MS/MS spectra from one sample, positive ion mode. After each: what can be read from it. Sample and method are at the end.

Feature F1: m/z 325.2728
95.0855 <100> [C7H11+] / 81.0700 <93> [C6H9+] / 279.2314 <87> [C18H31O2+] / 109.1012 <60> [C8H13+] / 121.1012 <56> / 69.0702 <53> [C5H9+] / 67.0546 <52> [C5H7+] / 71.0858 <45> [C5H11+] / 135.1167 <43> [C10H15+] / 97.1012 <42> [C7H13+]
83.0856 <40> [C6H11+] / 93.0699 <36> [C7H9+] / 123.1168 <36> [C9H15+] / 57.0704 <35> [C4H9+] / 261.2210 <35> [C18H29O+] / 107.0856 <35> [C8H11+] / 149.1325 <28> [C11H17+] / 139.1117 <25> [C9H15O+] / 147.1168 <25> [C11H15+] / 264.2683 <23>
85.1013 <22> [C6H13+] / 55.0547 <22> [C4H7+]
Call: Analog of FA 18:2;O; mass difference +28.0313, +C2H4. Ion C20H37O3+, neutral C20H36O3. Likely change: C2H4 more (chain two carbons longer, or two methyls). Treat the relationship as a lead only. Eluted at 5.4 min.

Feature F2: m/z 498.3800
95.0856 <100> [C7H11+] / 58.0656 <81> / 81.0701 <80> [C6H9+] / 121.1012 <69> / 93.0699 <64> [C7H9+] / 109.1012 <64> [C8H13+] / 107.0855 <61> [C8H11+] / 135.1168 <59> [C10H15+] / 223.1694 <54> [C14H23O2+] / 133.1012 <44> [C10H13+]
67.0546 <44> [C5H7+] / 445.3319 <44> [C28H45O4+] / 87.0442 <43> [C4H7O2+] / 69.0702 <41> [C5H9+] / 104.1070 <39> / 119.0855 <39> [C9H11+] / 163.1483 <39> [C12H19+] / 131.0856 <36> [C10H11+] / 187.1482 <36> [C14H19+] / 79.0544 <35> [C6H7+]
463.3425 <34> [C28H47O5+] / 161.1326 <34> [C12H17+]
Call: Composition C28H52NO6+; not identified further. Eluted at 5.4 min.

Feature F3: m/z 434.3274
371.2581 <100> [C24H35O3+] / 325.2523 <85> [C23H33O+] / 147.1168 <36> [C11H15+] / 417.2998 <28> [C26H41O4+] / 353.2476 <26> [C24H33O2+] / 145.1012 <14> [C11H13+] / 335.2365 <12> [C24H31O+] / 307.2412 <11> [C23H31+] / 213.1637 <8> [C16H21+] / 161.1326 <8> [C12H17+]
372.2619 <8> / 165.1274 <7> [C11H17O+] / 95.0855 <7> [C7H11+] / 199.1480 <6> [C15H19+] / 255.2104 <6> [C19H27+] / 109.1012 <6> [C8H13+] / 183.0416 <6> / 273.2207 <6> [C19H29O+] / 159.1166 <6> [C12H15+] / 326.2558 <6>
231.1744 <5> [C16H23O+] / 81.0700 <5> [C6H9+]
Call: Likely formula C26H40O4 ([M+NH4]+, ion C26H44NO4+). Eluted at 5.4 min.
Candidates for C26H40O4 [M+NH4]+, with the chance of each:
- 0.13 CCOC(=O)CCC(C)C1CCC2C3CCC4CC(=O)CCC4(C)C3CC(=O)C12C (in silico)
- 0.09 CCOC(=O)CCC(C)C1CCC2C3C(=O)CC4CCCCC4(C)C3CC(=O)C12C
- 0.03 CCOC(=O)CCC(C)C1CCC2C3CC(=O)C4CC(=O)CCC4(C)C3CCC12C
- 0.75 other

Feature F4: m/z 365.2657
365.2669 <100> [C22H37O4+ precursor] / 81.0701 <8> [C6H9+] / 95.0856 <8> [C7H11+] / 329.2472 <7> [C22H33O2+] / 347.2591 <5> [C22H35O3+] / 109.1013 <5> [C8H13+] / 107.0856 <5> [C8H11+] / 296.3304 <4> / 93.0700 <4> [C7H9+] / 119.0856 <4> [C9H11+]
135.1167 <4> [C10H15+] / 133.1016 <4> [C10H13+] / 121.1012 <4> / 67.0547 <4> [C5H7+] / 159.1169 <3> [C12H15+] / 69.0703 <3> [C5H9+] / 147.1169 <3> [C11H15+] / 71.0859 <3> [C5H11+] / 83.0856 <3> [C6H11+] / 161.1329 <3> [C12H17+]
283.2417 <3> [C21H31+] / 57.0704 <3> [C4H9+]
Call: Composition C22H37O4+; not identified further. Eluted at 5.4 min.

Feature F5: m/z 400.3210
359.2946 <100> [C24H39O2+] / 149.0962 <68> [C10H13O+] / 95.0855 <61> [C7H11+] / 135.1168 <57> [C10H15+] / 149.1325 <54> [C11H17+] / 81.0700 <46> [C6H9+] / 109.1012 <43> [C8H13+] / 323.2730 <42> [C24H35+] / 121.1012 <37> / 163.1481 <35> [C12H19+]
341.2842 <35> [C24H37O+] / 107.0856 <25> [C8H11+] / 195.1380 <24> [C12H19O2+] / 177.1638 <23> [C13H21+] / 123.1168 <19> [C9H15+] / 249.1848 <17> [C16H25O2+] / 189.1638 <16> [C14H21+] / 263.2003 <15> [C17H27O2+] / 93.0700 <15> [C7H9+] / 147.1169 <14> [C11H15+]
83.0857 <13> [C6H11+] / 203.1795 <13> [C15H23+]
Call: Composition C26H42NO2+; not identified further. Class: Steroids and steroid derivatives. Eluted at 5.4 min.

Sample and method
Organism: Homo sapiens
Instrument: Q Exactive
Preparation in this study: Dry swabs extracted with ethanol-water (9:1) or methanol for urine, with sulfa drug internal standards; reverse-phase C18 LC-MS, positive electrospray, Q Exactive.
Method: C18 positive ESI, Q Exactive
Clinical group: healthy
Extract: ethanol-water (9:1)
Material: feces
Project: Amerindians UrbanizationGradient
Accession: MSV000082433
